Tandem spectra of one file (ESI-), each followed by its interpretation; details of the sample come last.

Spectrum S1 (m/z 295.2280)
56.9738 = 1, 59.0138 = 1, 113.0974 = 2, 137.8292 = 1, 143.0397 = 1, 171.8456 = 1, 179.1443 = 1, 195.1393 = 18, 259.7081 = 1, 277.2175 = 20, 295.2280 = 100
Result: The ion is C18H31O3-. Collision energy 27.5.
Peak assignments: 59.0138: C2H3O2-; 113.0974: C7H13O-; 195.1393: C12H19O2-; 277.2175: C18H29O2- (H2O lost); 295.2280: C18H31O3- precursor

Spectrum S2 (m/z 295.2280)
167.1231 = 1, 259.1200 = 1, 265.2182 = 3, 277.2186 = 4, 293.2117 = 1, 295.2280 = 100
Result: The ion is C18H31O3-. Collision energy 27.5.
Peak assignments: 265.2182: C17H29O2- (CH2O lost); 277.2186: C18H29O2- (H2O lost); 295.2280: C18H31O3- precursor

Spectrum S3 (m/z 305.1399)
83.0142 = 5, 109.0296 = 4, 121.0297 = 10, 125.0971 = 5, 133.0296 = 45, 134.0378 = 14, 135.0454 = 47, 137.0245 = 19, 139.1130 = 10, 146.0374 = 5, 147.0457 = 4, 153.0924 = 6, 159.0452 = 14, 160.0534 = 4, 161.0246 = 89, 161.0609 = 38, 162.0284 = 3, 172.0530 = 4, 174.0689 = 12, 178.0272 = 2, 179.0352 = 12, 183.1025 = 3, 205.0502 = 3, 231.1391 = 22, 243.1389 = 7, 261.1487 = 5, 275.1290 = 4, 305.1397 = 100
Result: Ion C17H21O5-, likely [M-H]- of C17H22O5; structure open. Collision energy 27.5.
Peak assignments: 83.0142: C4H3O2-; 109.0296: C6H5O2-; 121.0297: C7H5O2-; 125.0971: C8H13O-; 133.0296: C8H5O2-; 134.0378: C8H6O2-•; 135.0454: C8H7O2-; 137.0245: C7H5O3-; 139.1130: C9H15O-; 147.0457: C9H7O2-; 153.0924: C9H13O2-; 159.0452: C10H7O2-; 161.0246: C9H5O3-; 161.0609: C10H9O2-; 174.0689: C11H10O2-•; 179.0352: C9H7O4-; 231.1391: C15H19O2- (C2H2O3 lost); 243.1389: C16H19O2- (CH2O3 lost); 275.1290: C16H19O4- (CH2O lost); 305.1397: C17H21O5- precursor

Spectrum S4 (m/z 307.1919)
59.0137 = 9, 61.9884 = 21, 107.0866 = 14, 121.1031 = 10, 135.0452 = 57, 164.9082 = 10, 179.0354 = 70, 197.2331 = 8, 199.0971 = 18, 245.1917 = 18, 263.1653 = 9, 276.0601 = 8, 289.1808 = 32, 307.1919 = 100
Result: The ion is C18H27O4-. Collision energy 27.5.
Peak assignments: 59.0137: C2H3O2-; 107.0866: C8H11-; 121.1031: C9H13-; 135.0452: C8H7O2-; 179.0354: C9H7O4-; 199.0971: C10H15O4-; 245.1917: C17H25O- (CH2O3 lost); 263.1653: C16H23O3- (C2H4O lost); 289.1808: C18H25O3- (H2O lost); 307.1919: C18H27O4- precursor

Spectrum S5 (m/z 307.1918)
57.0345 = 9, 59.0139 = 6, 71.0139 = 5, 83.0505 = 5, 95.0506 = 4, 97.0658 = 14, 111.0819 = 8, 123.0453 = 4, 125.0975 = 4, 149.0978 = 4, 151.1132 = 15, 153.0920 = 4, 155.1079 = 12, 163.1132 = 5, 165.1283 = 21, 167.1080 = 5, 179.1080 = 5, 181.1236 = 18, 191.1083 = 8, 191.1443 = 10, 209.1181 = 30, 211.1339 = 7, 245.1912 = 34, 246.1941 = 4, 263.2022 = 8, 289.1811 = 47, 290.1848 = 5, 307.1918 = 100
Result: The ion is C18H27O4-. Collision energy 27.5.
Peak assignments: 57.0345: C3H5O-; 59.0139: C2H3O2-; 71.0139: C3H3O2-; 83.0505: C5H7O-; 95.0506: C6H7O-; 97.0658: C6H9O-; 111.0819: C7H11O-; 123.0453: C7H7O2-; 125.0975: C8H13O-; 149.0978: C10H13O-; 151.1132: C10H15O-; 153.0920: C9H13O2-; 155.1079: C9H15O2-; 163.1132: C11H15O-; 165.1283: C11H17O-; 167.1080: C10H15O2-; 179.1080: C11H15O2-; 181.1236: C11H17O2-; 191.1083: C12H15O2-; 191.1443: C13H19O-; 209.1181: C12H17O3- (C6H10O lost); 211.1339: C12H19O3- (C6H8O lost); 245.1912: C17H25O- (CH2O3 lost); 263.2022: C17H27O2- (CO2 lost); 289.1811: C18H25O3- (H2O lost); 307.1918: C18H27O4- precursor

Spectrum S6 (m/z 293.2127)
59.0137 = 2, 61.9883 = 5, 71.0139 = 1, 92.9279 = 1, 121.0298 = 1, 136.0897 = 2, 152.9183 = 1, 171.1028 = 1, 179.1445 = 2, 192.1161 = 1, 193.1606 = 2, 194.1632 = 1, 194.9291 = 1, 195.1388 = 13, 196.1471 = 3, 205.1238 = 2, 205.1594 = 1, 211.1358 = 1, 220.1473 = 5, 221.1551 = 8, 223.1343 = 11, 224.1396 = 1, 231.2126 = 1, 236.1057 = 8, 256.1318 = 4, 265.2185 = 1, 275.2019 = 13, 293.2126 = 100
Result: The ion is C18H29O3-. Likely class: Fatty Acyls. Collision energy 27.5.
Peak assignments: 59.0137: C2H3O2-; 71.0139: C3H3O2-; 121.0298: C7H5O2-; 136.0897: C9H12O-•; 171.1028: C9H15O3-; 179.1445: C12H19O-; 192.1161: C12H16O2-•; 193.1606: C13H21O-; 195.1388: C12H19O2- (C6H10O lost); 205.1238: C13H17O2- (C5H12O lost); 205.1594: C14H21O- (C4H8O2 lost); 220.1473: C14H20O2-•; 221.1551: C14H21O2- (C4H8O lost); 223.1343: C13H19O3- (C5H10 lost); 231.2126: C17H27- (CH2O3 lost); 265.2185: C17H29O2- (CO lost); 275.2019: C18H27O2- (H2O lost); 293.2126: C18H29O3- precursor

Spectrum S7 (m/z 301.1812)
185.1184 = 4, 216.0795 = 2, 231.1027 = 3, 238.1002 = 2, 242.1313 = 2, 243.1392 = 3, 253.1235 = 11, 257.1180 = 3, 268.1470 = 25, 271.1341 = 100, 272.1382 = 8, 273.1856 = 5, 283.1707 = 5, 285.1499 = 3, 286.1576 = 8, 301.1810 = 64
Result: The ion is C19H25O3-. Collision energy 27.5.
Peak assignments: 253.1235: C17H17O2- (C2H8O lost); 268.1470: C18H20O2-•; 271.1341: C17H19O3- (C2H6 lost); 273.1856: C18H25O2- (CO lost); 283.1707: C19H23O2- (H2O lost); 301.1810: C19H25O3- precursor

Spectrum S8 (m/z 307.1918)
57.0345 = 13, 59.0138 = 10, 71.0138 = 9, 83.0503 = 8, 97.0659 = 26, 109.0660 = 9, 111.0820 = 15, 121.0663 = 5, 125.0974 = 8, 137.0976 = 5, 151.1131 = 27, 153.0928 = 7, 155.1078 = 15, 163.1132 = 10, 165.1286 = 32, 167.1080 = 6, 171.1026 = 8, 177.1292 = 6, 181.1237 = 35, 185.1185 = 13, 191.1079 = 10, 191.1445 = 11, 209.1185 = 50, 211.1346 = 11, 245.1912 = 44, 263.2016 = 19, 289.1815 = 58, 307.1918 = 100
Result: The ion is C18H27O4-. Collision energy 27.5.
Peak assignments: 57.0345: C3H5O-; 59.0138: C2H3O2-; 71.0138: C3H3O2-; 83.0503: C5H7O-; 97.0659: C6H9O-; 109.0660: C7H9O-; 111.0820: C7H11O-; 121.0663: C8H9O-; 125.0974: C8H13O-; 137.0976: C9H13O-; 151.1131: C10H15O-; 153.0928: C9H13O2-; 155.1078: C9H15O2-; 163.1132: C11H15O-; 165.1286: C11H17O-; 167.1080: C10H15O2-; 171.1026: C9H15O3-; 177.1292: C12H17O-; 181.1237: C11H17O2-; 185.1185: C10H17O3-; 191.1079: C12H15O2-; 191.1445: C13H19O-; 209.1185: C12H17O3- (C6H10O lost); 211.1346: C12H19O3- (C6H8O lost); 245.1912: C17H25O- (CH2O3 lost); 263.2016: C17H27O2- (CO2 lost); 289.1815: C18H25O3- (H2O lost); 307.1918: C18H27O4- precursor

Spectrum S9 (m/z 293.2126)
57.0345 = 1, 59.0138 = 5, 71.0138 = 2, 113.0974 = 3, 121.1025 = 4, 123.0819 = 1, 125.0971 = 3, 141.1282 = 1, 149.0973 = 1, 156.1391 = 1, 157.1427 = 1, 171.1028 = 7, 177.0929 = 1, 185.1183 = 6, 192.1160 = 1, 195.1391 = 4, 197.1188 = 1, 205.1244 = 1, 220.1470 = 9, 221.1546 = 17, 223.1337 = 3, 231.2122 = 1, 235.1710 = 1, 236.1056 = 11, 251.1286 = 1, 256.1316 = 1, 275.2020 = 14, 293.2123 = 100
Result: The ion is C18H29O3-. Likely class: Fatty Acyls. Collision energy 27.5.
Peak assignments: 57.0345: C3H5O-; 59.0138: C2H3O2-; 71.0138: C3H3O2-; 113.0974: C7H13O-; 121.1025: C9H13-; 123.0819: C8H11O-; 125.0971: C8H13O-; 141.1282: C9H17O-; 149.0973: C10H13O-; 171.1028: C9H15O3-; 177.0929: C11H13O2-; 185.1183: C10H17O3-; 195.1391: C12H19O2- (C6H10O lost); 197.1188: C11H17O3- (C7H12 lost); 205.1244: C13H17O2- (C5H12O lost); 220.1470: C14H20O2-•; 221.1546: C14H21O2- (C4H8O lost); 223.1337: C13H19O3- (C5H10 lost); 231.2122: C17H27- (CH2O3 lost); 235.1710: C15H23O2- (C3H6O lost); 275.2020: C18H27O2- (H2O lost); 293.2123: C18H29O3- precursor

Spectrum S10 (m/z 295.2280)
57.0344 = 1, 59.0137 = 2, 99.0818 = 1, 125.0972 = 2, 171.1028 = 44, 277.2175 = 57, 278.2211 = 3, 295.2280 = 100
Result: The ion is C18H31O3-. Likely class: Fatty Acyls. Collision energy 27.5.
Peak assignments: 171.1028: C9H15O3-; 277.2175: C18H29O2- (H2O lost); 295.2280: C18H31O3- precursor

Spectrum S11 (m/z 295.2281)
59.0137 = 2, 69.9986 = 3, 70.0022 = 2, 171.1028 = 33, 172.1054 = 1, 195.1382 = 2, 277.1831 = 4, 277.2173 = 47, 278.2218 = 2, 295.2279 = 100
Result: The ion is C18H31O3-. Likely class: Fatty Acyls. Collision energy 27.5.
Peak assignments: 171.1028: C9H15O3-; 277.2173: C18H29O2- (H2O lost); 295.2279: C18H31O3- precursor

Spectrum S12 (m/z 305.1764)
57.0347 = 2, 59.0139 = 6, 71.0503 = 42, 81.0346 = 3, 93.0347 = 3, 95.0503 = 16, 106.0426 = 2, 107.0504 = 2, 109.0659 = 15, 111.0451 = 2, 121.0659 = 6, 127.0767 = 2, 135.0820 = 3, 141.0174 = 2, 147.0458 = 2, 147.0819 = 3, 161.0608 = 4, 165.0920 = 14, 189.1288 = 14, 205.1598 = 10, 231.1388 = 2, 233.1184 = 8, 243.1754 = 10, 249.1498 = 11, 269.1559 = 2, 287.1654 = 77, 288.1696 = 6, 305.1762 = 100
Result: Ion C18H25O4-, likely [M-H]- of C18H26O4; structure open. Collision energy 27.5.
Peak assignments: 59.0139: C2H3O2-; 71.0503: C4H7O-; 81.0346: C5H5O-; 93.0347: C6H5O-; 95.0503: C6H7O-; 109.0659: C7H9O-; 121.0659: C8H9O-; 135.0820: C9H11O-; 147.0819: C10H11O-; 161.0608: C10H9O2-; 165.0920: C10H13O2-; 189.1288: C13H17O-; 205.1598: C14H21O-; 233.1184: C14H17O3- (C4H8O lost); 243.1754: C17H23O- (CH2O3 lost); 249.1498: C15H21O3- (C3H4O lost); 287.1654: C18H23O3- (H2O lost); 305.1762: C18H25O4- precursor
Candidates for C18H26O4 [M-H]-, with the chance of each: 9% CCC(O)C=CC1C(=O)C=CC1CC=CCCCCC(=O)O; 5% CCC(=O)C=CC1=C(CCCCCCCC(=O)O)C(=O)CC1 (in silico); 86% not listed

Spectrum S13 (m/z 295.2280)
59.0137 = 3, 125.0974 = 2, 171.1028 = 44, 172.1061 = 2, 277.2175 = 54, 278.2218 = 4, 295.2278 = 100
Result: The ion is C18H31O3-. Likely class: Fatty Acyls. Collision energy 27.5.
Peak assignments: 59.0137: C2H3O2-; 171.1028: C9H15O3-; 277.2175: C18H29O2- (H2O lost); 295.2278: C18H31O3- precursor

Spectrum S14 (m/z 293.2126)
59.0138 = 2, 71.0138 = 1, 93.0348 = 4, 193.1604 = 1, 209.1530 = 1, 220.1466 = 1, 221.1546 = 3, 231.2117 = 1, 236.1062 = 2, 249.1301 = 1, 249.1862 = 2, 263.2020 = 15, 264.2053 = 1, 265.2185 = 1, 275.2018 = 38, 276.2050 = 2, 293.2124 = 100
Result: The ion is C18H29O3-. Likely class: Fatty Acyls. Collision energy 27.5.
Peak assignments: 59.0138: C2H3O2-; 93.0348: C6H5O-; 221.1546: C14H21O2- (C4H8O lost); 249.1862: C16H25O2- (C2H4O lost); 263.2020: C17H27O2- (CH2O lost); 275.2018: C18H27O2- (H2O lost); 293.2124: C18H29O3- precursor

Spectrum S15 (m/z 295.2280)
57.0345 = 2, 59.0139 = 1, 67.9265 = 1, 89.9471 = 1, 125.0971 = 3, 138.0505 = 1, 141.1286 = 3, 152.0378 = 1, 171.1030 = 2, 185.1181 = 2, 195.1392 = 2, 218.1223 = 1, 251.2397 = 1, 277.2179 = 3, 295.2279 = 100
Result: The ion is C18H31O3-. Likely class: Fatty Acyls. Collision energy 27.5.
Peak assignments: 57.0345: C3H5O-; 59.0139: C2H3O2-; 125.0971: C8H13O-; 141.1286: C9H17O-; 171.1030: C9H15O3-; 185.1181: C10H17O3-; 195.1392: C12H19O2-; 277.2179: C18H29O2- (H2O lost); 295.2279: C18H31O3- precursor

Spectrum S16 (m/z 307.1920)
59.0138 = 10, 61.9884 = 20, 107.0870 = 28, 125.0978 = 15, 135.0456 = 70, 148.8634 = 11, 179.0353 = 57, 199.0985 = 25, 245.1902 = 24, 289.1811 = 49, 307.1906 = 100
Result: The ion is C18H27O4-. Collision energy 27.5.
Peak assignments: 59.0138: C2H3O2-; 107.0870: C8H11-; 125.0978: C8H13O-; 135.0456: C8H7O2-; 179.0353: C9H7O4-; 199.0985: C10H15O4-; 289.1811: C18H25O3- (H2O lost); 307.1906: C18H27O4- precursor

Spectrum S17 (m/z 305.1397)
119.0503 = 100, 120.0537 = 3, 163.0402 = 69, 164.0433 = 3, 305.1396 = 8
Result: Ion C17H21O5-, likely [M-H]- of C17H22O5; structure open. Collision energy 27.5.
Peak assignments: 119.0503: C8H7O-; 163.0402: C9H7O3-; 305.1396: C17H21O5- precursor

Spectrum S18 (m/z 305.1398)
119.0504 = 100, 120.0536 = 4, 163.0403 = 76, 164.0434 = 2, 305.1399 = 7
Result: Ion C17H21O5-, likely [M-H]- of C17H22O5; structure open. Collision energy 27.5.
Peak assignments: 119.0504: C8H7O-; 163.0403: C9H7O3-; 305.1399: C17H21O5- precursor

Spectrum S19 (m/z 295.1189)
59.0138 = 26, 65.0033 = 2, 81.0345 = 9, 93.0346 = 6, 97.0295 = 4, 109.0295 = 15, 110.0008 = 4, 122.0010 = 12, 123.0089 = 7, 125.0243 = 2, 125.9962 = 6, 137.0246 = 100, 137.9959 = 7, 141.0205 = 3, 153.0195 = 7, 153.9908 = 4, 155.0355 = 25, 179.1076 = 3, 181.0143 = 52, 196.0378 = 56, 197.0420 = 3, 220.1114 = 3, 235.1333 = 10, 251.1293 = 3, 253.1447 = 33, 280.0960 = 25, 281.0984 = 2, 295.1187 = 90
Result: Ion C15H19O6-, likely [M-H]- of C15H20O6; structure open. Collision energy 27.5.
Peak assignments: 59.0138: C2H3O2-; 81.0345: C5H5O-; 93.0346: C6H5O-; 97.0295: C5H5O2-; 109.0295: C6H5O2-; 137.0246: C7H5O3-; 153.0195: C7H5O4-; 155.0355: C7H7O4-; 181.0143: C8H5O5-; 196.0378: C9H8O5-•; 280.0960: C14H16O6-•; 295.1187: C15H19O6- precursor

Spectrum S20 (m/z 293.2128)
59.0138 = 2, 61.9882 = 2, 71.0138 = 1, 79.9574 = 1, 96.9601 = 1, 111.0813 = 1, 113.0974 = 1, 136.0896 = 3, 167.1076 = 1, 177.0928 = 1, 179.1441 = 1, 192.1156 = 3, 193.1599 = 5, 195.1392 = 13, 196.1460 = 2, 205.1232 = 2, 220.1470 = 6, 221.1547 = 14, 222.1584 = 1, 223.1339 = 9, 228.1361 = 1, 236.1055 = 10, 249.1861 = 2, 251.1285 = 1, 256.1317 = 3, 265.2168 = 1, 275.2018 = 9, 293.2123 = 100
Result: The ion is C18H29O3-. Collision energy 27.5.
Peak assignments: 59.0138: C2H3O2-; 71.0138: C3H3O2-; 111.0813: C7H11O-; 113.0974: C7H13O-; 136.0896: C9H12O-•; 167.1076: C10H15O2-; 177.0928: C11H13O2-; 179.1441: C12H19O-; 192.1156: C12H16O2-•; 193.1599: C13H21O-; 195.1392: C12H19O2- (C6H10O lost); 205.1232: C13H17O2- (C5H12O lost); 220.1470: C14H20O2-•; 221.1547: C14H21O2- (C4H8O lost); 223.1339: C13H19O3- (C5H10 lost); 249.1861: C16H25O2- (C2H4O lost); 265.2168: C17H29O2- (CO lost); 275.2018: C18H27O2- (H2O lost); 293.2123: C18H29O3- precursor

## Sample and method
Species named by the depositors: Leonurus japonicus
MS platform: Q Exactive
Title: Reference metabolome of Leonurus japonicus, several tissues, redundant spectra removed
